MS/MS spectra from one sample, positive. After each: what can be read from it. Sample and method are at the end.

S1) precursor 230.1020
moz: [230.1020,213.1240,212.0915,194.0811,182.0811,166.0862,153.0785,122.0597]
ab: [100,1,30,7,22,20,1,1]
annotation: ["precursor",null,"C10H14NO4+ (H2O lost)","C10H12NO3+ (2 H2O lost)","C9H12NO3+ (CH4O2 lost)","C9H12NO2+ (CH2O2 + H2O lost)",null,"C7H8NO+ (C3H8O4 lost)"]
Best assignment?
Ion C10H16NO5+, likely [M+H]+ of C10H15NO5; structure open. tR 1.7 min.
Structure candidates for C10H15NO5 [M+H]+, most likely first: CC1OC(=O)C2(CO)N(C)C(=O)C(C)C12O (0.10); Cc1ncc(CO)c(C(O)C(O)CO)c1O (0.09); something else (0.81)

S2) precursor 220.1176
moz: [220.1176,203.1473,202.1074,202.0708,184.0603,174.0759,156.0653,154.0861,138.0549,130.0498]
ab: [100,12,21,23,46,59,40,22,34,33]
annotation: ["precursor",null,"C9H16NO4+ (H2O lost)",null,null,"C7H12NO4+ (C2H6O lost)","C7H10NO3+ (C2H8O2 lost)","C8H12NO2+ (CH6O3 lost)","C7H8NO2+ (C2H10O3 lost)","C5H8NO3+ (C4H10O2 lost)"]
Identity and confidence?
The ion is C9H18NO5+. tR 1.7 min.

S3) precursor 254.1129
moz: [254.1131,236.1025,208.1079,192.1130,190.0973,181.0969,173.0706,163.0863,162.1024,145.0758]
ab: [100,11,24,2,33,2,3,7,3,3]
annotation: ["precursor","C11H14N3O3+ (H2O lost)","C10H14N3O2+ (CH2O2 lost)","C10H14N3O+ (CH2O3 lost)","C10H12N3O+ (CH2O2 + H2O lost)","C9H13N2O2+ (C2H3NO2 lost)","C10H9N2O+ (CH7NO3 lost)","C9H11N2O+ (C2H5NO3 lost)","C9H12N3+ (C2H4O4 lost)","C9H9N2+ (C2H7NO4 lost)"]
What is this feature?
Ion C11H16N3O4+, likely [M+H]+ of C11H15N3O4; structure open. Likely class: Carboxylic acids and derivatives. tR 1.7 min.

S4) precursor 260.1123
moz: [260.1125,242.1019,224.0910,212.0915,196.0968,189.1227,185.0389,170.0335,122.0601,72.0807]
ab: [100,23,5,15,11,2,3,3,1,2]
annotation: ["precursor","C11H16NO5+ (H2O lost)","C11H14NO4+ (2 H2O lost)","C10H14NO4+ (CH4O2 lost)","C10H14NO3+ (CH2O2 + H2O lost)",null,null,null,"C7H8NO+ (C4H10O5 lost)","C4H10N+ (C7H8O6 lost)"]
Which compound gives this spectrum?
Ion formula probably C11H18NO6+. Another ion of the same compound would help confirm this. tR 1.7 min.

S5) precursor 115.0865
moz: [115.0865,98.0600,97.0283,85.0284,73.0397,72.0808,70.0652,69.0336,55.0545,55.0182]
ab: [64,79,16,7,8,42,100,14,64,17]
annotation: ["precursor","C5H8NO+ (NH3 lost)",null,null,"C2H5N2O+ (C3H6 lost)","C4H10N+ (HNCO lost)","C4H8N+ (CH3NO lost)","C4H5O+ (CH6N2 lost)","C4H7+ (CH4N2O lost)",null]
Best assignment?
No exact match. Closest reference: 5,6-dihydro thymine, CC1CNC(=O)NC1=O ([M+H]+ 129.0659), shifted by -13.9793 (+H2 -O). So [M+H]+ of C5H10N2O. The scaffold is a hypothesis. tR 1.7 min.

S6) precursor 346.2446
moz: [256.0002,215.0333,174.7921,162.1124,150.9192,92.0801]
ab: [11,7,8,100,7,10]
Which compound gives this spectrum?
Unknown. tR 1.7 min.

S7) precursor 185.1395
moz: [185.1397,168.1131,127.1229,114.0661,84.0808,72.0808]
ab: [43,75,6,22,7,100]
annotation: ["precursor","C8H14N3O+ (NH3 lost)","C7H15N2+ (CH2N2O lost)","C4H8N3O+ (C4H9N lost)","C5H10N+ (C3H7N3O lost)","C4H10N+ (C4H7N3O lost)"]
What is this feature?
Ion C8H17N4O+, likely [M+H]+ of C8H16N4O; structure open. tR 1.7 min.

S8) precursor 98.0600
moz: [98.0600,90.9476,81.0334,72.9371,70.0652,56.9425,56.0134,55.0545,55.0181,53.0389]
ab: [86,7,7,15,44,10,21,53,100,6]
annotation: ["precursor",null,"C5H5O+ (NH3 lost)",null,"C4H8N+ (CO lost)",null,"C2H2NO+ (C3H6 lost)","C4H7+ (HNCO lost)","C3H3O+ (C2H5N lost)","C4H5+ (CH3NO lost)"]
What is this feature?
The ion is C5H8NO+. Possibly formed in the source. tR 1.7 min.

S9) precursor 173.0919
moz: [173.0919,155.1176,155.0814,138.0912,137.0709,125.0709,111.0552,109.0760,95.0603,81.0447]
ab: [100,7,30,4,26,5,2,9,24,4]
annotation: ["precursor",null,"C7H11N2O2+ (H2O lost)",null,"C7H9N2O+ (2 H2O lost)","C6H9N2O+ (CH4O2 lost)","C5H7N2O+ (C2H6O2 lost)","C6H9N2+ (CH2O2 + H2O lost)","C5H7N2+ (C2H6O3 lost)","C4H5N2+ (C3H8O3 lost)"]
Which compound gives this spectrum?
The ion is C7H13N2O3+. tR 1.7 min.

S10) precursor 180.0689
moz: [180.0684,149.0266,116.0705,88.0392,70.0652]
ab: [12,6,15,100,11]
annotation: ["precursor","C5H9O3S+ (CH5N lost)","C5H10NO2+ (CH4OS lost)","C3H6NO2+ (C3H8OS lost)","C4H8N+ (C2H6O3S lost)"]
Annotation?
The ion is C6H14NO3S+. Likely class: Carboxylic acids and derivatives. tR 1.7 min.

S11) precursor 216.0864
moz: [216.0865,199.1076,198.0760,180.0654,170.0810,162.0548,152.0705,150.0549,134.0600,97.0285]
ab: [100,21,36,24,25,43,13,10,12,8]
annotation: ["precursor",null,"C9H12NO4+ (H2O lost)","C9H10NO3+ (2 H2O lost)","C8H12NO3+ (CH2O2 lost)","C9H8NO2+ (3 H2O lost)","C8H10NO2+ (CH2O2 + H2O lost)","C8H8NO2+ (CH6O3 lost)","C8H8NO+ (CH6O4 lost)","C5H5O2+ (C4H9NO3 lost)"]
Annotation?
The ion is C9H14NO5+. tR 1.7 min.

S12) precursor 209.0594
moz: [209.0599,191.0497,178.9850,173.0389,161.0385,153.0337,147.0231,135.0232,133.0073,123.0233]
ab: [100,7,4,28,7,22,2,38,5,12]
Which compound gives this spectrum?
Precursor ion composition C14H9O2+; no structure assigned. tR 1.8 min.

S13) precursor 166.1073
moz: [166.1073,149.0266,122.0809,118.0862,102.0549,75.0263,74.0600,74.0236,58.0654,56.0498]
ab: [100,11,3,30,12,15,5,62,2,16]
annotation: ["precursor",null,"C4H12NO3+ (C2H4O lost)","C5H12NO2+ (CH4O2 lost)","C4H8NO2+ (C2H8O2 lost)",null,"C3H8NO+ (C3H8O3 lost)","C2H4NO2+ (C4H12O2 lost)","C3H8N+ (C3H8O4 lost)","C3H6N+ (C3H10O4 lost)"]
Which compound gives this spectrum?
The ion is C6H16NO4+. tR 1.8 min.

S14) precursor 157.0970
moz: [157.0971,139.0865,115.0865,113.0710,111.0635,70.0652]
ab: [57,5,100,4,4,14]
annotation: ["precursor","C7H11N2O+ (H2O lost)","C5H11N2O+ (C2H2O lost)","C5H9N2O+ (C2H4O lost)",null,"C4H8N+ (C3H5NO2 lost)"]
Annotation?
The ion is C7H13N2O2+. Possibly formed in the source. tR 1.8 min.

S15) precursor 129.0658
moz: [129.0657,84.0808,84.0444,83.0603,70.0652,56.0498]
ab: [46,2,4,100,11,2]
annotation: ["precursor",null,"C4H6NO+ (CH3NO lost)","C4H7N2+ (CH2O2 lost)","C4H8N+ (CHNO2 lost)",null]
What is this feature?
Ion C5H9N2O2+, likely [M+H]+ of C5H8N2O2; structure open. Likely class: Carboxylic acids and derivatives. tR 1.8 min.
Structure candidates for C5H8N2O2 [M+H]+, most likely first: 1,4,5,6-tetrahydropyridazine-6-carboxylic acid, O=C(O)C1CCC=NN1 (0.09); 3-methyl-4,5-dihydro-1H-pyrazole-5-carboxylic acid, CC1=NNC(C(=O)O)C1 (0.08); 1,2,5,6-tetrahydropyrimidine-6-carboxylic acid, O=C(O)C1CC=NCN1 (0.07); 2-Amino-4-cyanobutanoic acid, N#CCCC(N)C(=O)O (0.06); something else (0.70)

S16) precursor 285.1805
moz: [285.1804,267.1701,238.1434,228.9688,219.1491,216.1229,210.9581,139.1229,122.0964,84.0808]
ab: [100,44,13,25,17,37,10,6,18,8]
annotation: ["precursor","C14H23N2O3+ (H2O lost)","C13H20NO3+ (CH5NO lost)",null,"C13H19N2O+ (CH6O3 lost)","C10H18NO4+ (C4H7N lost)",null,"C8H15N2+ (C6H10O4 lost)","C8H12N+ (C6H13NO4 lost)","C5H10N+"]
Which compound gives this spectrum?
The ion is C14H25N2O4+. tR 1.8 min.

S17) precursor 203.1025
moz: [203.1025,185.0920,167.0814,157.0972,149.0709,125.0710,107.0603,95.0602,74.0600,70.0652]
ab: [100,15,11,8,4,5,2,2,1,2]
annotation: ["precursor","C8H13N2O3+ (H2O lost)","C8H11N2O2+ (2 H2O lost)","C7H13N2O2+ (CH2O2 lost)","C8H9N2O+ (3 H2O lost)","C6H9N2O+ (C2H6O3 lost)","C6H7N2+ (C2H8O4 lost)","C5H7N2+ (C3H8O4 lost)","C3H8NO+ (C5H7NO3 lost)","C4H8N+ (C4H7NO4 lost)"]
Annotation?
The ion is C8H15N2O4+. tR 1.8 min.

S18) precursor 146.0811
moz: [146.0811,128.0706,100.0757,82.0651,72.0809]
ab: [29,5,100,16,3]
annotation: ["precursor","C6H10NO2+ (H2O lost)","C5H10NO+ (CH2O2 lost)","C5H8N+ (CH2O2 + H2O lost)",null]
What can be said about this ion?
The ion is C6H12NO3+. Likely class: Carboxylic acids and derivatives. tR 1.8 min.

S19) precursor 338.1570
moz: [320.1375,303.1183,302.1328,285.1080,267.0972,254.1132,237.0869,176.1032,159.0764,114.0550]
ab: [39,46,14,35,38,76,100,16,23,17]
annotation: [null,"C12H19N2O7+ (H2O + NH3 lost)",null,"C12H17N2O6+ (2 H2O + NH3 lost)","C12H15N2O5+ (H9NO3 lost)","C11H16N3O4+ (CH8O4 lost)","C11H13N2O4+ (CH11NO4 lost)","C6H14N3O3+ (C6H10O5 lost)","C6H11N2O3+ (C6H13NO5 lost)","C5H8NO2+"]
What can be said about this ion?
Ion C12H24N3O8+, likely [M+H]+ of C12H23N3O8; structure open. tR 1.8 min.
Structure candidates for C12H23N3O8 [M+H]+, most likely first: NC(=O)NCCCC(NCC(=O)C(O)C(O)C(O)CO)C(=O)O (in silico) (0.12); NC(=O)NCCCC(NCC1(O)OC(CO)C(O)C1O)C(=O)O (in silico) (0.03); something else (0.85)

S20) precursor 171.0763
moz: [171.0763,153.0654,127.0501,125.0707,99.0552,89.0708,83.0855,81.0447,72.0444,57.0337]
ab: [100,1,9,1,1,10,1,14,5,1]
annotation: ["precursor","C7H9N2O2+ (H2O lost)","C5H7N2O2+ (C2H4O lost)","C6H9N2O+ (CH2O2 lost)","C4H7N2O+ (C3H4O2 lost)","C3H9N2O+ (C4H2O2 lost)","C6H11+ (CN2O3 lost)","C4H5N2+ (C3H6O3 lost)","C3H6NO+ (C4H5NO2 lost)","C3H5O+ (C4H6N2O2 lost)"]
Annotation?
Ion C7H11N2O3+, likely [M+H]+ of C7H10N2O3; structure open. tR 1.8 min.
Structure candidates for C7H10N2O3 [M+H]+, most likely first: O=C(Cn1ccnc1)OCCO (in silico) (0.12); something else (0.88)

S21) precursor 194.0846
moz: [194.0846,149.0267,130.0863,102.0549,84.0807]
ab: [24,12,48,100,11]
annotation: ["precursor","C5H9O3S+ (C2H7N lost)","C6H12NO2+ (CH4OS lost)","C4H8NO2+ (C3H8OS lost)","C5H10N+ (C2H6O3S lost)"]
Which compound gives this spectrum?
Ion C7H16NO3S+, likely [M+H]+ of C7H15NO3S; structure open. Likely class: Carboxylic acids and derivatives. tR 1.9 min.
Structure candidates for C7H15NO3S [M+H]+, most likely first: CCNC(CCS(C)=O)C(=O)O (in silico) (0.19); something else (0.81)

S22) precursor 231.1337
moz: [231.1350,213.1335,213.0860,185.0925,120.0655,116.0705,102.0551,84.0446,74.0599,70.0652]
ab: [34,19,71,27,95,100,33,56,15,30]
annotation: ["precursor",null,null,"C8H13N2O3+ (C2H6O lost)","C4H10NO3+ (C6H9NO lost)","C5H10NO2+ (C5H9NO2 lost)","C4H8NO2+ (C6H11NO2 lost)","C4H6NO+ (C6H13NO3 lost)","C3H8NO+ (C7H11NO3 lost)","C4H8N+ (C6H11NO4 lost)"]
Annotation?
The ion is C10H19N2O4+. Likely class: Carboxylic acids and derivatives. tR 1.9 min.

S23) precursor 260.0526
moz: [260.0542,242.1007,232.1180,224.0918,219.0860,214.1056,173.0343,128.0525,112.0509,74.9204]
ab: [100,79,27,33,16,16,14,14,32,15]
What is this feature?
No confident match or formula. tR 1.9 min.

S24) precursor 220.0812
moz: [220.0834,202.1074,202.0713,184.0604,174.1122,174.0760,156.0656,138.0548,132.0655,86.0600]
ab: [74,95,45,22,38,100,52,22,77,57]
annotation: ["precursor",null,"C8H12NO5+ (H2O lost)","C8H10NO4+ (2 H2O lost)",null,"C7H12NO4+ (CH2O2 lost)","C7H10NO3+ (CH2O2 + H2O lost)","C7H8NO2+ (CH6O4 lost)","C5H10NO3+ (C3H4O3 lost)","C4H8NO+ (C4H6O5 lost)"]
Annotation?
Ion C8H14NO6+, likely [M+H]+ of C8H13NO6; structure open. Likely class: Carboxylic acids and derivatives. tR 1.9 min.

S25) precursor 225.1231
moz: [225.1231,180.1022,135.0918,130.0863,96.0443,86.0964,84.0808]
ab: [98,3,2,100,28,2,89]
annotation: ["precursor",null,null,"C6H12NO2+ (C5H5NO lost)","C5H6NO+ (C6H11NO2 lost)",null,"C5H10N+ (C6H7NO3 lost)"]
Best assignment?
The ion is C11H17N2O3+. tR 1.9 min.
Structure candidates, most likely first: 2-amino-6-(3-hydroxypyridin-1-ium-1-yl)hexanoic acid, NC(CCCC[n+]1cccc(O)c1)C(=O)O as [M]+ (0.30); NC(CCCCn1ccc(=O)cc1)C(=O)O as [M+H]+ (in silico) (0.04); something else (0.66)

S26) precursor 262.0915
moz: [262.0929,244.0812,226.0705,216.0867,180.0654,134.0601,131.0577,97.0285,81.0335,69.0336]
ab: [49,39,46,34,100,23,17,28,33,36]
annotation: ["precursor","C10H14NO6+ (H2O lost)","C10H12NO5+ (2 H2O lost)","C9H14NO5+ (CH2O2 lost)","C9H10NO3+ (CH6O4 lost)","C8H8NO+ (C2H8O6 lost)",null,"C5H5O2+ (C5H11NO5 lost)","C5H5O+ (C5H11NO6 lost)","C4H5O+ (C6H11NO6 lost)"]
Identity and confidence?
The ion is C10H16NO7+. tR 1.9 min.

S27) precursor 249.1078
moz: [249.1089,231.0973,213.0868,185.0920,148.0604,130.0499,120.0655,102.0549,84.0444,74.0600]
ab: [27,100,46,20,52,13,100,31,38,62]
annotation: ["precursor","C9H15N2O5+ (H2O lost)","C9H13N2O4+ (2 H2O lost)","C8H13N2O3+ (CH2O2 + H2O lost)",null,"C5H8NO3+ (C4H9NO3 lost)","C4H10NO3+ (C5H7NO3 lost)","C4H8NO2+ (*C(N)CCC(=O)O)","C4H6NO+ (C5H11NO5 lost)","C3H8NO+ (C6H9NO5 lost)"]
Identity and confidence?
Neutral formula C9H16N2O6 ([M+H]+); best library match Glu-Thr, SMILES CC(O)C(N=C(O)C(N)CCC(=O)O)C(=O)O. Compound class: Carboxylic acids and derivatives. tR 1.9 min.

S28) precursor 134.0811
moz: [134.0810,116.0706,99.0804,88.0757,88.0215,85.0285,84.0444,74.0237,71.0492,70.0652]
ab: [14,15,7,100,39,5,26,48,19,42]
annotation: ["precursor","C5H10NO2+ (H2O lost)",null,"C4H10NO+ (CH2O2 lost)",null,"C4H5O2+ (CH7NO lost)","C4H6NO+ (CH6O2 lost)","C2H4NO2+ (C3H8O lost)","C4H7O+ (CH5NO2 lost)","C4H8N+ (CH2O2 + H2O lost)"]
What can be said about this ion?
Ion C5H12NO3+, likely [M+H]+ of C5H11NO3; structure open. tR 2.0 min.

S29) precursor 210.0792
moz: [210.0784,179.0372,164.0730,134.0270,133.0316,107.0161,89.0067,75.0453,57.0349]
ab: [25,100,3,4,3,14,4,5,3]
annotation: ["precursor","C6H11O4S+ (CH5N lost)",null,null,null,"C3H7O2S+ (C4H9NO2 lost)",null,null,null]
Identity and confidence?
The ion is C7H16NO4S+. Likely class: Carboxylic acids and derivatives. tR 2.0 min.

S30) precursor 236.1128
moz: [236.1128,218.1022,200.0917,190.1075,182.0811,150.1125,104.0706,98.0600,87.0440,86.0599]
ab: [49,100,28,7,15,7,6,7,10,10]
annotation: ["precursor","C9H16NO5+ (H2O lost)","C9H14NO4+ (2 H2O lost)",null,"C9H12NO3+ (3 H2O lost)",null,null,"C5H8NO+ (C4H10O5 lost)",null,"C4H8NO+ (C5H10O5 lost)"]
Annotation?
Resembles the [M+H]+ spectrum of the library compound (CC(CO)NC(C=O)C(O)C(O)C(O)CO, m/z 238.1285); the precursor differs by -H2. So [M+H]+ of C9H17NO6. Treat the relationship as a lead only. tR 2.0 min.

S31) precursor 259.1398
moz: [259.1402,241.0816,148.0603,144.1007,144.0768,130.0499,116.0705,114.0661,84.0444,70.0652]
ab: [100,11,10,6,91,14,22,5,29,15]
annotation: ["precursor",null,"C5H10NO4+ (C5H9N3 lost)",null,"C5H10N3O2+ (C5H9NO2 lost)","C5H8NO3+ (C5H11N3O lost)","C5H10NO2+ (C5H9N3O2 lost)","C4H8N3O+ (C6H11NO3 lost)","C4H6NO+ (C6H13N3O3 lost)","C4H8N+ (C6H11N3O4 lost)"]
Which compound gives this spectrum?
Ion C10H19N4O4+, likely [M+H]+ of C10H18N4O4; structure open. Likely class: Carboxylic acids and derivatives. tR 2.0 min.

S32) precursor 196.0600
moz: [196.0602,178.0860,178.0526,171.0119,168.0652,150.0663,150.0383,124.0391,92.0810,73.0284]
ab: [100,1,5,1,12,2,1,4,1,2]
annotation: ["precursor",null,null,null,"C8H10NO3+ (CO lost)",null,null,"C6H6NO2+ (C3H4O2 lost)",null,"C3H5O2+ (C6H5NO2 lost)"]
What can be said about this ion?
The ion is C9H10NO4+. tR 2.0 min.
Structure candidates, most likely first: O=C(O)CC[n+]1cccc(C(=O)O)c1 as [M]+ (in silico) (0.12); CC(C(=O)O)[n+]1cccc(C(=O)O)c1 as [M]+ (in silico) (0.04); 4-Hydroxyhippuric acid, O=C(O)CNC(=O)c1ccc(O)cc1 as [M+H]+ (0.03); something else (0.81)

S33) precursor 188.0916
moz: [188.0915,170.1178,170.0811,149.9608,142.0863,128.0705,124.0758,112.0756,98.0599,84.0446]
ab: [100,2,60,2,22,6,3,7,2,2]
annotation: ["precursor",null,"C8H12NO3+ (H2O lost)",null,"C7H12NO2+ (CH2O2 lost)",null,"C7H10NO+ (CH2O2 + H2O lost)",null,null,"C4H6NO+ (C4H8O3 lost)"]
What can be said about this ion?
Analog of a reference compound (CC(O)CN1CC(O)CC1C(=O)O); mass difference -2.0157, -H2. Ion C8H14NO4+, neutral C8H13NO4. Probably two fewer hydrogens (one more ring or double bond); the site is not known. The formula is firmer than the structure. tR 2.0 min.

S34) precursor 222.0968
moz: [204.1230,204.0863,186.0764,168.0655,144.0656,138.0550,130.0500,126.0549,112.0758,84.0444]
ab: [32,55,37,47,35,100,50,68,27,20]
annotation: [null,"C8H14NO5+ (H2O lost)","C8H12NO4+ (2 H2O lost)","C8H10NO3+ (3 H2O lost)","C6H10NO3+ (C2H6O3 lost)","C7H8NO2+ (CH8O4 lost)","C5H8NO3+ (C3H8O3 lost)","C6H8NO2+ (C2H8O4 lost)","C6H10NO+ (C2H6O5 lost)","C4H6NO+ (C4H10O5 lost)"]
What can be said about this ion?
Ion C8H16NO6+, likely [M+H]+ of C8H15NO6; structure open. tR 2.0 min.

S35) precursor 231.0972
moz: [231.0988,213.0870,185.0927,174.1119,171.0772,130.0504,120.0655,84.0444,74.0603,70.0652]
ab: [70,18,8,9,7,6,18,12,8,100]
annotation: ["precursor","C9H13N2O4+ (H2O lost)","C8H13N2O3+ (CH2O2 lost)",null,"C7H11N2O3+ (C2H4O2 lost)","C5H8NO3+ (C4H7NO2 lost)","C4H10NO3+ (C5H5NO2 lost)","C4H6NO+ (C5H9NO4 lost)","C3H8NO+ (C6H7NO4 lost)","C4H8N+ (C5H7NO5 lost)"]
Identity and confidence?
The ion is C9H15N2O5+. tR 2.0 min.

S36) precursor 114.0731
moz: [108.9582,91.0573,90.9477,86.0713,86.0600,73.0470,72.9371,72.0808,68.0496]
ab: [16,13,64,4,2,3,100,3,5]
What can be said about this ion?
No confident match or formula. tR 2.2 min.

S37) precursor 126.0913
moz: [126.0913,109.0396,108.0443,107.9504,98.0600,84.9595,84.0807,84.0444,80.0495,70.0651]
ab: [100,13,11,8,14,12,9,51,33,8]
annotation: ["precursor",null,null,null,"C5H8NO+ (C2H4 lost)",null,"C5H10N+ (C2H2O lost)","C4H6NO+ (C3H6 lost)","C5H6N+ (C2H6O lost)","C4H8N+ (C3H4O lost)"]
What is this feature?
The ion is C7H12NO+. tR 2.2 min.

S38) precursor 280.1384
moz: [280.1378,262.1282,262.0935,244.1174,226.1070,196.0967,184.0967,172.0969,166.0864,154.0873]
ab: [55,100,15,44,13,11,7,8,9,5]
annotation: ["precursor","C11H20NO6+ (H2O lost)",null,"C11H18NO5+ (2 H2O lost)","C11H16NO4+ (3 H2O lost)","C10H14NO3+ (CH8O4 lost)","C9H14NO3+ (C2H8O4 lost)","C8H14NO3+ (C3H8O4 lost)","C9H12NO2+ (C2H10O5 lost)",null]
Identity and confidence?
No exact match. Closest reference: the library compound, CC(O)CNC(C=O)C(O)C(O)C(O)CO ([M+H]+ 238.1285), shifted by +42.0106 (+C2H2O). Likely C11H21NO7, observed as [M+H]+. Treat the relationship as a lead only. tR 2.2 min.

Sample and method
Organism or sample type: Homo sapiens
This injection: method: LC-MS/MS positive, data-dependent MS2 setting IE1; material: stool; treatment: vegan diet; extract: wet
Dataset: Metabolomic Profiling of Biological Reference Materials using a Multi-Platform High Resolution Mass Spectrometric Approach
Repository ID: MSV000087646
